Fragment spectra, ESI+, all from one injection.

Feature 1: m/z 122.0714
+++ (>20%): m/z 81.0450 [C4H5N2+]	122.0714 [C6H8N3+ precursor]
++ (5-20%): m/z 80.0497 [C5H6N+]	100.0244
+ (<5%): m/z 54.0344 [C3H4N+]	95.0493	95.0604
ID: Composition C6H8N3+; not identified further. Confidence 1.00. Retention 0.3 min.

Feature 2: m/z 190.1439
+++ (>20%): m/z 190.1440 [C9H20NO3+ precursor]
++ (5-20%): m/z 60.0813 [C3H10N+]	85.0650 [C5H9O+]	144.1384 [C8H18NO+]
+ (<5%): m/z 67.0546 [C5H7+]	72.0809 [C4H10N+]	84.0811 [C5H10N+]	87.0442 [C4H7O2+]	100.0758 [C5H10NO+]	101.0597 [C5H9O2+]	112.0758 [C6H10NO+]	126.0914 [C7H12NO+]	128.0705	130.0863 [C6H12NO2+]	144.1019 [C7H14NO2+]	146.0582	154.0865	172.0597	172.0967
ID: Composition C9H20NO3+; not identified further. Confidence 0.99. Retention 0.3 min.

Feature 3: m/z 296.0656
+++ (>20%): m/z 104.1071 [C5H14NO+ choline]	236.9932 [C5H11KO6P+ (piece *CCOP(=O)([O-])OCC(O)CO)]	296.0658 [C8H20KNO6P+ precursor]
++ (5-20%): m/z 84.0810 [C5H10N+]	86.0967 [C5H12N+]	152.0569
ID: [M+K]+ of C8H20NO6P: Glycero-3-phosphocholine, C[N+](C)(C)CCOP(=O)([O-])OCC(O)CO. Class: Glycerophospholipids. Confidence 0.95. Retention 0.3 min.
Ranked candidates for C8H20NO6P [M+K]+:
Glycero-3-phosphocholine, C[N+](C)(C)CCOP(=O)([O-])OCC(O)CO (95%)
none of these (5%)

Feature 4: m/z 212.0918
+++ (>20%): m/z 87.0442 [C4H7O2+]	108.0446 [C6H6NO+]	126.0550 [C6H8NO2+]	166.0979	194.0808 [C10H12NO3+]	212.0911 [C10H14NO4+ precursor]
++ (5-20%): m/z 70.0655 [C4H8N+]	123.0914	152.0707 [C8H10NO2+]	166.0859 [C9H12NO2+]	168.0657 [C8H10NO3+]	184.0960	184.1108	195.1129
+ (<5%): m/z 84.0809 [C5H10N+]	96.0443 [C5H6NO+]	110.0602	110.0713	125.0710	167.0813	184.0439	188.9250
ID: Likely formula C10H13NO4 ([M+H]+, ion C10H14NO4+). Confidence 0.79. Retention 0.4 min.
Ranked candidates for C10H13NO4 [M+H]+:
4-[2-formyl-5-(hydroxymethyl)pyrrol-1-yl]butanoic acid, O=Cc1ccc(CO)n1CCCC(=O)O (14%)
none of these (86%)

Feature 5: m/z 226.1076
+++ (>20%): m/z 87.0441 [C4H7O2+]	101.0598 [C5H9O2+]	108.0445 [C6H6NO+]	126.0551 [C6H8NO2+]	208.0971 [C11H14NO3+]	226.1069 [C11H16NO4+ precursor]
++ (5-20%): m/z 55.0548 [C4H7+]	70.0654 [C4H8N+]	83.0492 [C5H7O+]	84.0807 [C5H10N+]	122.0600 [C7H8NO+]	140.0347 [C6H6NO3+]	140.0699 [C7H10NO2+]	182.0805 [C9H12NO3+]	209.1285
+ (<5%): m/z 84.0446 [C4H6NO+]	96.0440 [C5H6NO+]	116.0705 [C5H10NO2+]	125.0710	138.0546 [C7H8NO2+]	180.0648 [C9H10NO3+]	180.1016 [C10H14NO2+]
ID: Likely formula C11H15NO4 ([M+H]+, ion C11H16NO4+). Confidence 0.83. Retention 0.4 min.

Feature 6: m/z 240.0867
+++ (>20%): m/z 101.0598 [C5H9O2+]	140.0343 [C6H6NO3+]	240.0855 [C11H14NO5+ precursor]
++ (5-20%): m/z 55.0549 [C4H7+]	83.0494 [C5H7O+]	87.0443 [C4H7O2+]	112.0394 [C5H6NO2+]	179.0564	181.0612	194.0808 [C10H12NO3+]
+ (<5%): m/z 84.0808 [C5H10N+]	224.0909
ID: Likely formula C11H13NO5 ([M+H]+, ion C11H14NO5+). Class: Pyridines and derivatives. Confidence 0.97. Retention 0.4 min.

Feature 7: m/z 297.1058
+++ (>20%): m/z 84.0809 [C5H10N+]	151.0845 [C6H12N2NaO+]	152.0686 [C6H11NNaO2+]	197.0899 [C7H14N2NaO3+]	297.1056 [C11H18N2NaO6+ precursor]
++ (5-20%): m/z 130.0865 [C6H12NO2+]	279.1368
+ (<5%): m/z 87.0443 [C4H7O2+]	110.0717	136.0612 [C4H10NO4+]	156.0775	168.1684	180.0634 [C7H11NNaO3+]	238.8427	253.1552
ID: Likely formula C11H18N2O6 ([M+Na]+, ion C11H18N2NaO6+). Class: Carboxylic acids and derivatives. Confidence 0.94. Retention 0.4 min.

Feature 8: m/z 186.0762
+++ (>20%): m/z 86.0967 [C5H12N+]	96.0443 [C5H6NO+]	98.0600 [C5H8NO+]	114.0664	126.0549 [C6H8NO2+]	138.0549 [C7H8NO2+]	140.0710 [C7H10NO2+]	144.0658 [C6H10NO3+]	168.0663 [C8H10NO3+]	186.0756 [C8H12NO4+ precursor]
++ (5-20%): m/z 55.0549 [C4H7+]	70.0655 [C4H8N+]	72.0808 [C4H10N+]	84.0444 [C4H6NO+]	84.0809 [C5H10N+]	97.0287 [C5H5O2+]	112.0758 [C6H10NO+]	114.0547 [C5H8NO2+]	122.0968	140.0810	140.1073	170.1176
ID: Composition C8H12NO4+; not identified further. Confidence 1.00. Retention 0.4 min.
Ranked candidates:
N-acetylglucosamine, CC(=O)NC1C(O)OC(CO)C(O)C1O as [M+H-2H2O]+ (28%)
CC(=O)NC1=CC(O)C(CO)OC1O as [M+H-H2O]+ (7%)
CC(=O)NC1C2OCC(O2)C(O)C1O as [M+H-H2O]+ (6%)
N-Acetyl-D-Mannosamine, CC(=O)NC(C=O)C(O)C(O)C(O)CO as [M+H-2H2O]+ (5%)
CC(=O)NC1C(O)OC2COC1C2O as [M+H-H2O]+ (3%)
none of these (51%)

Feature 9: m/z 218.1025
+++ (>20%): m/z 72.0811 [C4H10N+]	84.0445 [C4H6NO+]	96.0446 [C5H6NO+]	101.0597 [C5H9O2+]	126.0551 [C6H8NO2+]	138.0553 [C7H8NO2+]	144.0657 [C6H10NO3+]	200.1284
++ (5-20%): m/z 55.0548 [C4H7+]	60.0449 [C2H6NO+]	73.0844	84.0809 [C5H10N+]	86.0603 [C4H8NO+]	98.0601 [C5H8NO+]	100.0759 [C5H10NO+]	118.0861 [C5H12NO2+]	154.0870 [C8H12NO2+]	172.0967 [C8H14NO3+]	174.1023	182.1182	200.0924 [C9H14NO4+]	218.1036 [C9H16NO5+ precursor]
ID: Likely formula C9H15NO5 ([M+H]+, ion C9H16NO5+). Confidence 0.93. Retention 0.4 min.
Ranked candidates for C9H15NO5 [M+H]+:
2-(propanoylamino)hexanedioic acid, CCC(=O)NC(CCCC(=O)O)C(=O)O (in silico) (15%)
2-(butanoylamino)pentanedioic acid, CCCC(=O)NC(CCC(=O)O)C(=O)O (12%)
none of these (73%)

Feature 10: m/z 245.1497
+++ (>20%): m/z 100.0759 [C5H10NO+]	101.0599 [C5H9O2+]	245.1497 [C11H21N2O4+ precursor]
++ (5-20%): m/z 84.0809 [C5H10N+]	86.0966 [C5H12N+]	118.0863 [C5H12NO2+]	200.1284 [C10H18NO3+]
+ (<5%): m/z 55.0547 [C4H7+]	70.0655 [C4H8N+]	72.0810 [C4H10N+]	82.0655 [C5H8N+]	83.9373	112.0759	112.1121 [C7H14N+]	116.0704 [C5H10NO2+]	130.0864 [C6H12NO2+]	132.0654 [C5H10NO3+]	145.0972 [C6H13N2O2+]	182.1172 [C10H16NO2+]	186.0998	228.1231 [C11H18NO4+]
ID: Composition C11H21N2O4+; not identified further. Class: Carboxylic acids and derivatives. Confidence 1.00. Retention 0.5 min.

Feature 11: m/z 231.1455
+++ (>20%): m/z 114.0664 [C4H8N3O+]
++ (5-20%): m/z 118.0861 [C5H12NO2+]	126.0913 [C7H12NO+]	128.1071 [C7H14NO+]	231.1456 [C9H19N4O3+ precursor]
+ (<5%): m/z 84.0809 [C5H10N+]	189.1232 [C8H17N2O3+]
ID: Likely formula C9H18N4O3 ([M+H]+, ion C9H19N4O3+). Class: Carboxylic acids and derivatives. Confidence 0.99. Retention 0.5 min.
Ranked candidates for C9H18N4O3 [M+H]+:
CC(C)C(NC(=O)CN(C)C(=N)N)C(=O)O (30%)
CC(NC(=N)N)C(=O)NC(C(=O)O)C(C)C (in silico) (7%)
none of these (63%)

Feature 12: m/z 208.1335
+++ (>20%): m/z 101.0599 [C5H9O2+]	108.0809 [C7H10N+]	208.1335 [C12H18NO2+ precursor]
++ (5-20%): m/z 55.0548 [C4H7+]	83.0495 [C5H7O+]	149.0601 [C9H9O2+]
+ (<5%): m/z 50.0669	89.0697	95.8640	118.1560	180.0661	180.7850	203.9374
ID: Composition C12H18NO2+; not identified further. Confidence 1.00. Retention 0.5 min.

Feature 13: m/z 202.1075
+++ (>20%): m/z 116.0343 [C4H6NO3+ (piece *C(=O)NCCC(=O)O)]	124.0760 [C7H10NO+]	142.0863 [C7H12NO2+]	184.0972 [C9H14NO3+]	202.1075 [C9H16NO4+ precursor]
++ (5-20%): m/z 72.0448 [C3H6NO+]	73.0287 [C3H5O2+]	86.0966 [C5H12N+]	95.0493 [C6H7O+]	98.0240 [C4H4NO2+]	156.1386	160.0972 [C7H14NO3+]
+ (<5%): m/z 57.0706 [C4H9+]	67.0546 [C5H7+]	69.0702 [C5H9+]	85.0649 [C5H9O+]	100.0394 [C4H6NO2+]	100.0760	128.0707	174.1127 [C8H16NO3+]
ID: C9H17NO5, seen as [M+H-H2O]+. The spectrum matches pantothenic acid, CC(C)(CO)C(O)C(=O)NCCC(=O)O (MSI level 2). Class: Organic oxygen compounds > Organooxygen compounds. Retention 0.5 min.

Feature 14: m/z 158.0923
+++ (>20%): m/z 84.0446 [C4H6NO+]	87.0443 [C4H7O2+]	102.0551 [C4H8NO2+]	112.0759	158.0937 [C6H12N3O2+ precursor]
++ (5-20%): m/z 57.0453 [C2H5N2+]	97.0078	106.9921	125.0027	129.0662 [C5H9N2O2+]
ID: Composition C6H12N3O2+; not identified further. Confidence 0.97. Retention 0.6 min.

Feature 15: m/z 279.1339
+++ (>20%): m/z 116.0707 [C5H10NO2+ (piece *N1CCCC1C(=O)O)]	136.0758 [C8H10NO+ tyrosine immonium]	279.1346 [C14H19N2O4+ precursor]
++ (5-20%): m/z 70.0654 [C4H8N+ pyrrolinium (proline/pyrrolidine immonium)]	120.0806 [C8H10N+ phenylalanine immonium]	166.1086	223.0773	234.1140	262.1086 [C14H16NO4+]
ID: Level 2: tyrosyl-proline | C14H18N2O4 | [M+H]+ | NC(Cc1ccc(O)cc1)C(=O)N1CCCC1C(=O)O. Compound class: Organic acids and derivatives > Carboxylic acids and derivatives. Retention 0.6 min.

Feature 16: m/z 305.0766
+++ (>20%): m/z 144.0443 [C9H6NO+]	172.0394 [C10H6NO2+]	190.0503 [C10H8NO3+]	305.0770 [C14H13N2O6+ precursor]
++ (5-20%): m/z 57.0824	109.8844	116.0491 [C8H6N+]	171.8652	187.0864 [C11H11N2O+]	189.0668 [C10H9N2O2+]	215.0806
ID: Likely formula C14H12N2O6 ([M+H]+, ion C14H13N2O6+). Class: Carboxylic acids and derivatives. Confidence 0.98. Retention 0.6 min.
Ranked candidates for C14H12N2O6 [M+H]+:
2-(2-oxo-1,2-dihydroquinoline-4-carboxamido)succinic acid, O=C(O)CC(NC(=O)c1cc(O)nc2ccccc12)C(=O)O (25%)
none of these (75%)

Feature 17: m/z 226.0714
+++ (>20%): m/z 70.0655 [C4H8N+]	126.0554 [C6H8NO2+]	140.0709 [C7H10NO2+]	152.0706 [C8H10NO2+]	180.0659 [C9H10NO3+]	182.0816 [C9H12NO3+]	226.0712 [C10H12NO5+ precursor]
++ (5-20%): m/z 55.0548 [C4H7+]	82.0657 [C5H8N+]	87.0440 [C4H7O2+]	101.0599 [C5H9O2+]	127.0390 [C6H7O3+]	136.0762 [C8H10NO+]	208.0961
ID: Likely formula C10H11NO5 ([M+H]+, ion C10H12NO5+). Confidence 0.83. Retention 0.7 min.

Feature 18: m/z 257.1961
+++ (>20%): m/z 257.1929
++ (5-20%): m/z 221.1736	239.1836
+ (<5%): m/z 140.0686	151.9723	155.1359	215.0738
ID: No annotation. Retention 2.1 min.

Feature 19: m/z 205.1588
+++ (>20%): m/z 107.0856 [C8H11+]	121.1013 [C9H13+]	145.1012 [C11H13+]	205.1593 [C14H21O+ precursor]
++ (5-20%): m/z 66.0606	81.0700 [C6H9+]	95.0854 [C7H11+]	105.0703 [C8H9+]	119.0853 [C9H11+]	161.1320 [C12H17+]	166.2059
ID: Composition C14H21O+; not identified further. Confidence 1.00. Retention 2.4 min.

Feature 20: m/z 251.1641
+++ (>20%): m/z 81.0702 [C6H9+]	93.0699 [C7H9+]	107.0853 [C8H11+]	109.0649 [C7H9O+]	191.1431 [C13H19O+]	207.1384 [C13H19O2+]	233.1541 [C15H21O2+]	251.1640 [C15H23O3+ precursor]
++ (5-20%): m/z 95.0856 [C7H11+]	105.0699 [C8H9+]	109.1015 [C8H13+]	119.0854 [C9H11+]	133.1012 [C10H13+]	135.0806 [C9H11O+]	145.1012 [C11H13+]	147.1169 [C11H15+]	149.0964 [C10H13O+]	151.1118 [C10H15O+]	173.1326 [C13H17+]	175.1120 [C12H15O+]	193.1222 [C12H17O2+]	205.1588 [C14H21O+]
ID: Composition C15H23O3+; not identified further. Confidence 1.00. Retention 2.4 min.

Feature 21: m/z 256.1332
+++ (>20%): m/z 101.0599 [C5H9O2+]	156.0810 [C11H10N+]	256.1333 [C16H18NO2+ precursor]
++ (5-20%): m/z 55.0548 [C4H7+]	73.8828	114.0007	140.0688
+ (<5%): m/z 56.0504 [C3H6N+]
ID: Likely formula C16H18NO2 ([M]+, ion C16H18NO2+). Class: Pyridines and derivatives. Confidence 0.94. Retention 2.5 min.
Ranked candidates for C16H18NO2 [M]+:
O=C(O)CCCC[n+]1ccc(-c2ccccc2)cc1 (in silico) (18%)
O=C(O)CCCC[n+]1cccc(-c2ccccc2)c1 (in silico) (3%)
none of these (79%)

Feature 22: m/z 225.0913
+++ (>20%): m/z 131.0494 [C9H7O+]	225.0914 [C15H13O2+ precursor]
++ (5-20%): m/z 103.0544 [C8H7+]	104.0624 [C8H8+•]	154.0778 [C12H10+•]	179.0867 [C14H11+]	182.0723 [C13H10O+•]	197.0969 [C14H13O+]	207.1503
+ (<5%): m/z 63.9866	79.0542 [C6H7+]	82.1002	84.0807	107.0493 [C7H7O+]	141.0693 [C11H9+]	177.9905	197.0593 [C13H9O2+]	207.0812 [C15H11O+]	210.0675 [C14H10O2+•]
ID: Level 4: C15H13O2+. Retention 2.5 min.

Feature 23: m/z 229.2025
+++ (>20%): m/z 155.1182 [C8H15N2O+]	212.1763 [C11H22N3O+]	229.2027 [C11H25N4O+ precursor]
++ (5-20%): m/z 113.0712 [C5H9N2O+]
+ (<5%): m/z 70.0652 [C4H8N+]	71.0417	120.8367	142.9823
ID: Likely formula C11H24N4O ([M+H]+, ion C11H25N4O+). Confidence 0.91. Retention 2.5 min.
Ranked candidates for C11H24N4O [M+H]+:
NCCCNCCCCN1CCCNC1=O (in silico) (15%)
N-(3-aminopropyl)-N'-(3-isocyanatopropyl)butane-1,4-diamine, NCCCNCCCCNCCCN=C=O (3%)
none of these (82%)

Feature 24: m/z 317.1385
+++ (>20%): m/z 123.0442 [C7H7O2+]	149.0600 [C9H9O2+]	175.0753 [C11H11O2+]	299.1282 [C18H19O4+]
++ (5-20%): m/z 137.0598 [C8H9O2+]	151.0755 [C9H11O2+]	163.0756 [C10H11O2+]
+ (<5%): m/z 57.8886	189.0907 [C12H13O2+]
ID: Composition C18H21O5+; not identified further. Confidence 1.00. Retention 2.5 min.

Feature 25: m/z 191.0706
+++ (>20%): m/z 163.0756 [C10H11O2+]	191.0702 [C11H11O3+ precursor]
++ (5-20%): m/z 148.0513 [C9H8O2+•]	173.0962	176.0470 [C10H8O3+•]
+ (<5%): m/z 66.0848	91.0544 [C7H7+ benzyl/tropylium]	130.0172	131.0854	132.0572	145.1018	160.0509
ID: [M+H-H2O]+ of C11H12O4: 3,4-Dimethoxycinnamic acid, COc1ccc(C=CC(=O)O)cc1OC. Class: Cinnamic acids and derivatives. Confidence 0.94. Retention 2.6 min.
Ranked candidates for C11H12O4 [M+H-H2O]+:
3,4-Dimethoxycinnamic acid, COc1ccc(C=CC(=O)O)cc1OC (94%)
none of these (6%)

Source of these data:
Source: Mus musculus
MS platform: Q Exactive
Run details: material: feces; latitude and longitude as deposited: 40.10 N, 107.25 W; social defeat: SHC; setting: chronic disruption of rhythms; treatment: heat-killed Mycobacterium vaccae immunization (vs vehicle); time: day 62; strain: C57BL/6N; method: C18 reverse phase, positive mode, Q Exactive
Title: ONR Primary - Stool
Repository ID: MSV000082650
